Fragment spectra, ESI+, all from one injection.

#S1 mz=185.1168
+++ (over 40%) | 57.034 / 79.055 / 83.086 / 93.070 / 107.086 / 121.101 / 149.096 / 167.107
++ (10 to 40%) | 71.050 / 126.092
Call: Composition C10H17O3+; not identified further. Confidence 1.00. RT = 2.1 min

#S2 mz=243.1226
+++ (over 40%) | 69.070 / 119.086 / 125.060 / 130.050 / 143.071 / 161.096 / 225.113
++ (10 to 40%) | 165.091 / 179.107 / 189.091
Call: Fragments: 225.113 C12H17O4+, 161.096 C11H13O+, 143.071 C7H11O3+, 125.060 C7H9O2+. Composition C12H19O5+; not identified further. Confidence 1.00. RT = 2.1 min

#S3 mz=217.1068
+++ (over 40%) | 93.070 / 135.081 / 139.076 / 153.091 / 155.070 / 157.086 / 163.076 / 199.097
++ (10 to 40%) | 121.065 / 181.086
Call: Fragments: 199.097 C10H15O4+, 157.086 C8H13O3+, 155.070 C8H11O3+, 153.091 C9H13O2+, 139.076 C8H11O2+, 135.081 C9H11O+. Ion C10H17O5+, likely [M+H]+ of C10H16O5; structure open. Confidence 0.94. RT = 2.2 min

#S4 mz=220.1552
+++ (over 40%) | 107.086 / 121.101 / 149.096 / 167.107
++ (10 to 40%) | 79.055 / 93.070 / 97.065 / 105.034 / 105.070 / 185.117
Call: Main product ions: 185.117 C10H17O3+, 167.107 C10H15O2+, 149.096 C10H13O+, 121.101 C9H13+, 107.086 C8H11+, 97.065 C6H9O+. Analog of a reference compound (NC(CCCCCC(=O)O)CCCCC(=O)O); mass difference -26.0157, -C2H2. Ion C10H22NO4+, neutral C10H21NO4. The link is tentative. RT = 2.1 min

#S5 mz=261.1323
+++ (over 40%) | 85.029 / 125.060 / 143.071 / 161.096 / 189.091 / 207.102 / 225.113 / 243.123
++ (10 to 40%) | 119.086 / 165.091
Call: Assigned ions: 225.113 C12H17O4+, 189.091 C12H13O2+, 161.096 C11H13O+, 125.060 C7H9O2+. Ion C12H21O6+, likely [M+H]+ of C12H20O6; structure open. Confidence 0.98. RT = 2.1 min

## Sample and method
Source: Homo sapiens
Acquired on: Q Exactive
Preparation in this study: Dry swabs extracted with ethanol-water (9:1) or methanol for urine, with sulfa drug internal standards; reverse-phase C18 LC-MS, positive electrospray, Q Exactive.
Extract: methanol
Method: C18 positive ESI, Q Exactive
Material: urine
Clinical group: healthy
Dataset: Amerindians UrbanizationGradient
MassIVE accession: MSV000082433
